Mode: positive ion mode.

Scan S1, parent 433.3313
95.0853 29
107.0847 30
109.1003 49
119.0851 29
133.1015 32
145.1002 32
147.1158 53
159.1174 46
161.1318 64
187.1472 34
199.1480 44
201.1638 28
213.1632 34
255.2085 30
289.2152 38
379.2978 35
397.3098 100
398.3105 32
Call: The ion is C27H45O4+. Estimated probability 1.00. Eluted at 6.6 min.
Assigned peaks: 95.0853 = C7H11+; 107.0847 = C8H11+; 109.1003 = C8H13+; 119.0851 = C9H11+; 133.1015 = C10H13+; 145.1002 = C11H13+; 147.1158 = C11H15+; 161.1318 = C12H17+; 187.1472 = C14H19+; 199.1480 = C15H19+; 201.1638 = C15H21+; 213.1632 = C16H21+; 255.2085 = C19H27+ (C8H18O4 lost); 289.2152 = C19H29O2+ (C8H16O2 lost); 379.2978 = C27H39O+ (3 H2O lost); 397.3098 = C27H41O2+ (2 H2O lost)

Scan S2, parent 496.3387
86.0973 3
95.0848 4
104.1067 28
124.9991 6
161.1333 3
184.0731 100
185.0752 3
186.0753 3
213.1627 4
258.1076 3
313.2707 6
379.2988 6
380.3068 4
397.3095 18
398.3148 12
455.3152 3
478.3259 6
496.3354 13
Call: LPC 16:0, C24H50NO7P, [M+H]+; lysophosphatidylcholine by its class-specific fragments. Eluted at 6.6 min.
Assigned peaks: 95.0848 = C7H11+; 104.1067 = C5H14NO+; 124.9991 = C2H6O4P+; 184.0731 = C5H15NO4P+; 213.1627 = C16H21+; 478.3259 = C24H49NO6P+ (H2O lost); 496.3354 = precursor

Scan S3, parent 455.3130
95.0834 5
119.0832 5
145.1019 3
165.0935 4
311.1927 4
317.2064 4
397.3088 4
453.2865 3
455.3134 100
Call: The ion is C27H44NaO4+. Another ion of the same compound would help confirm this. Estimated probability 0.92. Eluted at 6.6 min.
Assigned peaks: 317.2064 = C18H30NaO3+ (C9H14O lost); 397.3088 = C27H41O2+ (H3NaO2 lost); 455.3134 = precursor

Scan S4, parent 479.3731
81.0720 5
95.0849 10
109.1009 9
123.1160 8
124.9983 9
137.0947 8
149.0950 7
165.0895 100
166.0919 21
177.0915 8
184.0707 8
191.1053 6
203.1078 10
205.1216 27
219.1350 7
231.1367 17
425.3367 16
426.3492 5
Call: Ion C29H51O5+, likely [M+H]+ of C29H50O5; structure open. Estimated probability 0.95. Eluted at 6.8 min.
Assigned peaks: 95.0849 = C7H11+; 109.1009 = C8H13+; 123.1160 = C9H15+; 137.0947 = C9H13O+; 149.0950 = C10H13O+; 165.0895 = C10H13O2+; 191.1053 = C12H15O2+; 205.1216 = C13H17O2+; 231.1367 = C15H19O2+
Structure candidates for C29H50O5 [M+H]+, most likely first: Cc1c(C)c2c(c(C)c1O)CCC(C)(CCCC(C)CCCC(C)(O)CCC(O)C(C)(C)O)O2, p=29%; Cc1c(C)c2c(c(C)c1O)CCC(C)(CCCC(CO)CCCC(CO)CCCC(C)CO)O2, p=9%; CCC(O)C(O)CCC(C)(O)CCCC(C)CCCC1(C)CCc2c(C)c(O)c(C)c(C)c2O1, p=8%; something else, p=54%

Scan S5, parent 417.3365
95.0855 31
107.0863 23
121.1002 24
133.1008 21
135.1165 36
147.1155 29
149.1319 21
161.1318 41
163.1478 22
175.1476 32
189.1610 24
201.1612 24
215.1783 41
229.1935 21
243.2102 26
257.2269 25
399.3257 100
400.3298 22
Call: The ion is C27H45O3+. Estimated probability 1.00. Eluted at 6.9 min.
Assigned peaks: 95.0855 = C7H11+; 121.1002 = C9H13+; 133.1008 = C10H13+; 135.1165 = C10H15+; 147.1155 = C11H15+; 149.1319 = C11H17+; 161.1318 = C12H17+; 163.1478 = C12H19+; 175.1476 = C13H19+; 215.1783 = C16H23+; 229.1935 = C17H25+ (C10H20O3 lost); 243.2102 = C18H27+ (C9H18O3 lost); 399.3257 = C27H43O2+ (H2O lost)

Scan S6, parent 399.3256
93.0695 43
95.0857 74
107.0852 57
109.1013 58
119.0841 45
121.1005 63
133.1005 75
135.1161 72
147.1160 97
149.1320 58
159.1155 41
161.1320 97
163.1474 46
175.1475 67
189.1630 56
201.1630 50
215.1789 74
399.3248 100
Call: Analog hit: 5beta-Cholestane-3alpha,7alpha,26-triol | CC(CO)CCCC(C)C1CCC2C3C(O)CC4CC(O)CCC4(C)C3CCC12C | [M+H-2H2O]+ | delta +13.9793 | +O -H2. (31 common, 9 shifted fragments) Ion formula C27H43O2+. Reads as CH2 oxidized to a carbonyl. May be an in-source fragment of S5. Eluted at 6.9 min.
Assigned peaks: 95.0857 = C7H11+; 107.0852 = C8H11+; 109.1013 = C8H13+; 119.0841 = C9H11+; 121.1005 = C9H13+; 133.1005 = C10H13+; 135.1161 = C10H15+; 147.1160 = C11H15+; 149.1320 = C11H17+; 159.1155 = C12H15+; 161.1320 = C12H17+; 163.1474 = C12H19+; 175.1475 = C13H19+; 189.1630 = C14H21+; 201.1630 = C15H21+ (C12H22O2 lost); 215.1789 = C16H23+ (C11H20O2 lost); 399.3248 = precursor

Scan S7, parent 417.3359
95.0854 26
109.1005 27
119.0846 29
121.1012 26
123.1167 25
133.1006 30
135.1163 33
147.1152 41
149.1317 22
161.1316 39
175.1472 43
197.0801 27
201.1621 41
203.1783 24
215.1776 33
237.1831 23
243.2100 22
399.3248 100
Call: The ion is C27H45O3+. Estimated probability 1.00. Eluted at 6.9 min.
Assigned peaks: 95.0854 = C7H11+; 109.1005 = C8H13+; 119.0846 = C9H11+; 121.1012 = C9H13+; 123.1167 = C9H15+; 133.1006 = C10H13+; 135.1163 = C10H15+; 149.1317 = C11H17+; 161.1316 = C12H17+; 175.1472 = C13H19+; 201.1621 = C15H21+; 203.1783 = C15H23+; 215.1776 = C16H23+; 237.1831 = C15H25O2+ (C12H20O lost); 243.2100 = C18H27+ (C9H18O3 lost); 399.3248 = C27H43O2+ (H2O lost)

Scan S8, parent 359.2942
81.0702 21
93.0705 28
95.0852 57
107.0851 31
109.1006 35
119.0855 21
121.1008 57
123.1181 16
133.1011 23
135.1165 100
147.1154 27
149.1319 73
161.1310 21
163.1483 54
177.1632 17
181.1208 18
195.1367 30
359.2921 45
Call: The ion is C24H39O2+. Estimated probability 1.00. Eluted at 7.0 min.
Assigned peaks: 81.0702 = C6H9+; 93.0705 = C7H9+; 95.0852 = C7H11+; 107.0851 = C8H11+; 109.1006 = C8H13+; 119.0855 = C9H11+; 121.1008 = C9H13+; 133.1011 = C10H13+; 135.1165 = C10H15+; 147.1154 = C11H15+; 149.1319 = C11H17+; 161.1310 = C12H17+ (C12H22O2 lost); 163.1483 = C12H19+ (C12H20O2 lost); 177.1632 = C13H21+ (C11H18O2 lost); 181.1208 = C11H17O2+ (C13H22 lost); 195.1367 = C12H19O2+ (C12H20 lost); 359.2921 = precursor

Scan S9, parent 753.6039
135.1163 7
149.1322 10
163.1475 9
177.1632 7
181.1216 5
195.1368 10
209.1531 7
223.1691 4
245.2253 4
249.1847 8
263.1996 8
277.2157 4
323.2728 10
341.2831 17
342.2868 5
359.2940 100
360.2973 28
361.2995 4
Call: The ion is C48H81O6+. Class: Steroids and steroid derivatives. Estimated probability 1.00. Eluted at 7.0 min.
Assigned peaks: 135.1163 = C10H15+; 149.1322 = C11H17+; 163.1475 = C12H19+; 177.1632 = C13H21+; 181.1216 = C11H17O2+; 195.1368 = C12H19O2+; 209.1531 = C13H21O2+; 223.1691 = C14H23O2+; 245.2253 = C18H29+; 249.1847 = C16H25O2+; 263.1996 = C17H27O2+; 277.2157 = C18H29O2+; 323.2728 = C24H35+; 341.2831 = C24H37O+; 359.2940 = C24H39O2+

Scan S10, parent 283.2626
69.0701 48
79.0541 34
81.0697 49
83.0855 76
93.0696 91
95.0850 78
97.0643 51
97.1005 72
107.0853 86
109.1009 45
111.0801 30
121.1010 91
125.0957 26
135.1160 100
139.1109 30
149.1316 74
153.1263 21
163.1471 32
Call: The ion is C18H35O2+. Estimated probability 1.00. Eluted at 7.2 min.
Assigned peaks: 69.0701 = C5H9+; 79.0541 = C6H7+; 81.0697 = C6H9+; 83.0855 = C6H11+; 93.0696 = C7H9+ (C11H26O2 lost); 95.0850 = C7H11+ (C11H24O2 lost); 97.0643 = C6H9O+ (C12H26O lost); 97.1005 = C7H13+ (C11H22O2 lost); 107.0853 = C8H11+ (C10H24O2 lost); 109.1009 = C8H13+ (C10H22O2 lost); 111.0801 = C7H11O+ (C11H24O lost); 121.1010 = C9H13+ (C9H22O2 lost); 125.0957 = C8H13O+ (C10H22O lost); 135.1160 = C10H15+ (C8H20O2 lost); 139.1109 = C9H15O+ (C9H20O lost); 149.1316 = C11H17+ (C7H18O2 lost); 153.1263 = C10H17O+ (C8H18O lost)

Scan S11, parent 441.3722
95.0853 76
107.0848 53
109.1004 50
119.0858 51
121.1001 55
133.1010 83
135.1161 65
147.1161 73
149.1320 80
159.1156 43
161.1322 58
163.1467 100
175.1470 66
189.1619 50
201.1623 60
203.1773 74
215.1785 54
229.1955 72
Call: The ion is C30H49O2+. Estimated probability 1.00. Eluted at 7.4 min.
Assigned peaks: 95.0853 = C7H11+; 107.0848 = C8H11+; 109.1004 = C8H13+; 119.0858 = C9H11+; 121.1001 = C9H13+; 133.1010 = C10H13+; 135.1161 = C10H15+; 147.1161 = C11H15+; 149.1320 = C11H17+; 159.1156 = C12H15+; 161.1322 = C12H17+; 163.1467 = C12H19+; 175.1470 = C13H19+; 201.1623 = C15H21+; 215.1785 = C16H23+

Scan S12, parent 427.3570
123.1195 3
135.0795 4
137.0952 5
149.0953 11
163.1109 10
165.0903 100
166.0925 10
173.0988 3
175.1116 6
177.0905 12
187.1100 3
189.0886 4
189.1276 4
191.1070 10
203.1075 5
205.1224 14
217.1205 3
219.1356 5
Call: The ion is C29H47O2+. Estimated probability 0.94. Eluted at 8.3 min.
Assigned peaks: 135.0795 = C9H11O+; 137.0952 = C9H13O+; 149.0953 = C10H13O+; 163.1109 = C11H15O+; 165.0903 = C10H13O2+; 175.1116 = C12H15O+; 177.0905 = C11H13O2+; 189.1276 = C13H17O+; 205.1224 = C13H17O2+
Structure candidates for C29H46O2 [M+H]+, most likely first: CC(C)=CCCC(C)=CCCC(C)CCCC1(C)CCc2c(C)c(O)c(C)c(C)c2O1, p=48%; something else, p=52%

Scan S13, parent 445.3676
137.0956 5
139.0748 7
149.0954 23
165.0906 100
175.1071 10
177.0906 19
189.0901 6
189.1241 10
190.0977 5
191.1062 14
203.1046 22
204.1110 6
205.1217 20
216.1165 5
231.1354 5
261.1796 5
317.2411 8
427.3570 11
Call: The ion is C29H49O3+. Estimated probability 1.00. Eluted at 8.3 min.
Assigned peaks: 137.0956 = C9H13O+; 139.0748 = C8H11O2+; 149.0954 = C10H13O+; 165.0906 = C10H13O2+; 177.0906 = C11H13O2+; 189.0901 = C12H13O2+; 191.1062 = C12H15O2+; 205.1217 = C13H17O2+; 427.3570 = C29H47O2+ (H2O lost)

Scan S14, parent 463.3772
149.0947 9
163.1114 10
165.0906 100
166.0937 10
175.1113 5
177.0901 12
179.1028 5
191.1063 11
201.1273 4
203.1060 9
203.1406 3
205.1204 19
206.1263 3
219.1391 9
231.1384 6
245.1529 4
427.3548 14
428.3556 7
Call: Ion C29H51O4+, likely [M+H]+ of C29H50O4; structure open. Estimated probability 0.97. Eluted at 8.3 min.
Assigned peaks: 149.0947 = C10H13O+; 163.1114 = C11H15O+; 165.0906 = C10H13O2+; 175.1113 = C12H15O+; 177.0901 = C11H13O2+; 191.1063 = C12H15O2+; 203.1060 = C13H15O2+; 205.1204 = C13H17O2+; 427.3548 = C29H47O2+ (2 H2O lost)
Structure candidates for C29H50O4 [M+H]+, most likely first: Cc1c(C)c2c(c(C)c1O)CCC(C)(CCCC(C)CCCC(C)(O)CCCC(C)(C)O)O2, p=22%; Cc1c(C)c2c(c(C)c1O)CCC(C)(CCCC(C)CC(O)CC(C)CCCC(C)(C)O)O2, p=5%; CC1=C(C)C(=O)C(CCC(C)(O)CCCC(C)CCCC(C)CCCC(C)CO)=C(C)C1=O, p=4%; something else, p=69%

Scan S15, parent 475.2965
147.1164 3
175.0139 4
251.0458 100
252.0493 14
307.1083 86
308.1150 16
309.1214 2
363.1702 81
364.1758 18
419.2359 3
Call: Ion C28H44O4P+, likely [M+H]+ of C28H43O4P; structure open. Estimated probability 0.90. Eluted at 8.3 min.
Assigned peaks: 175.0139 = C6H8O4P+; 251.0458 = C12H12O4P+; 307.1083 = C16H20O4P+ (C12H24 lost); 308.1150 = C16H21O4P+•; 363.1702 = C20H28O4P+ (C8H16 lost)
Structure candidates for C28H43O4P [M+H]+, most likely first: bis(2,4-ditert-butylphenyl) hydrogen phosphate, CC(C)(C)c1ccc(OP(=O)(O)Oc2ccc(C(C)(C)C)cc2C(C)(C)C)c(C(C)(C)C)c1, p=30%; bis(2,6-ditert-butylphenyl) hydrogen phosphate, CC(C)(C)c1cccc(C(C)(C)C)c1OP(=O)(O)Oc1c(C(C)(C)C)cccc1C(C)(C)C, p=7%; CC(C)(C)CC(C)(C)c1ccc(OP(=O)(O)Oc2ccc(C(C)(C)CC(C)(C)C)cc2)cc1, p=4%; bis(3,5-ditert-butylphenyl) hydrogen phosphate, CC(C)(C)c1cc(OP(=O)(O)Oc2cc(C(C)(C)C)cc(C(C)(C)C)c2)cc(C(C)(C)C)c1, p=3%; something else, p=56%

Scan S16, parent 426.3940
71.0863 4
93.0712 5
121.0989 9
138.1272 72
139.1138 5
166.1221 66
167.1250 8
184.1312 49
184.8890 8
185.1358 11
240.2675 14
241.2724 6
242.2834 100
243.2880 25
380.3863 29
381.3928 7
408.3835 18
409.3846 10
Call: Ion C26H52NO3+, likely [M+H]+ of C26H51NO3; structure open. Estimated probability 0.99. Eluted at 8.7 min.
Assigned peaks: 138.1272 = C9H16N+; 166.1221 = C10H16NO+; 240.2675 = C16H34N+ (C10H18O3 lost); 242.2834 = C16H36N+ (C10H16O3 lost); 380.3863 = C25H50NO+ (CH2O2 lost); 408.3835 = C26H50NO2+ (H2O lost)
Structure candidates for C26H51NO3 [M+H]+, most likely first: CCCCCCCCCCCCCCCCNC(=O)CCCCCCCCC(=O)O (in silico), p=18%; something else, p=82%

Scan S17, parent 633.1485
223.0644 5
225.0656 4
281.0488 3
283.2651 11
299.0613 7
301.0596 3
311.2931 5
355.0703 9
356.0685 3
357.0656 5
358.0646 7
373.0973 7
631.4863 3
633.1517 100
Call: Unassigned. Eluted at 9.0 min.

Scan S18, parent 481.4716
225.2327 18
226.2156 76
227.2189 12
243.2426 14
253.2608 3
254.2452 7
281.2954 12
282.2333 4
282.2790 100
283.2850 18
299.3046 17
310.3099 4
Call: Ion C30H61N2O2+, likely [M+H]+ of C30H60N2O2; structure open. Estimated probability 0.97. Eluted at 10.0 min.
Assigned peaks: 225.2327 = C14H29N2+; 226.2156 = C14H28NO+; 243.2426 = C14H31N2O+; 281.2954 = C18H37N2+; 282.2790 = C18H36NO+ (C12H25NO lost); 299.3046 = C18H39N2O+ (C12H22O lost)
Structure candidates for C30H60N2O2 [M+H]+, most likely first: CCCCCCCCCCCCCCCC(=O)NCCNC(=O)CCCCCCCCCCC (in silico), p=18%; something else, p=82%

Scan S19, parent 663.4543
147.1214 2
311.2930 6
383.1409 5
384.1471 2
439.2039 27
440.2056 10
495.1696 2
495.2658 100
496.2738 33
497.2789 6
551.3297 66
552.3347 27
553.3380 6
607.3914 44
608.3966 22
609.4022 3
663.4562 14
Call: Putatively Tris(2,4-di-tert-butylphenyl)phosphate (C42H63O4P, [M+H]+): CC(C)(C)c1ccc(OP(=O)(Oc2ccc(C(C)(C)C)cc2C(C)(C)C)Oc2ccc(C(C)(C)C)cc2C(C)(C)C)c(C(C)(C)C)c1. Eluted at 11.3 min.
Assigned peaks: 383.1409 = C22H24O4P+; 495.2658 = C30H40O4P+ (C12H24 lost); 496.2738 = C30H41O4P+•; 607.3914 = C38H56O4P+ (C4H8 lost); 608.3966 = C38H57O4P+•; 663.4562 = precursor

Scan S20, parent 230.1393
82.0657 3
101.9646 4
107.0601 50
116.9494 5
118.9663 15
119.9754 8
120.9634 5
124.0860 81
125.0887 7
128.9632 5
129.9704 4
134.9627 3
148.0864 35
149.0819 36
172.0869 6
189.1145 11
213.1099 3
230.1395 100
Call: The ion is C12H16N5+. Class: Diazines. Estimated probability 1.00. Eluted at 12.2 min.
Assigned peaks: 107.0601 = C6H7N2+ (C6H9N3 lost); 124.0860 = C6H10N3+ (C6H6N2 lost); 148.0864 = C8H10N3+ (C4H6N2 lost); 149.0819 = C7H9N4+ (C5H7N lost); 172.0869 = C10H10N3+ (C2H6N2 lost); 230.1395 = precursor

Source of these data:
Source: Acinonyx jubatus
Instrument: maXis
Study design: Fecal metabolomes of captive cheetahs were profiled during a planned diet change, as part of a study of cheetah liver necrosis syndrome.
Extract: 50% methanol
Treatment: diet transition phase 3
Material: feces
Method: C18 UHPLC, maXis Q-TOF, positive mode
Title: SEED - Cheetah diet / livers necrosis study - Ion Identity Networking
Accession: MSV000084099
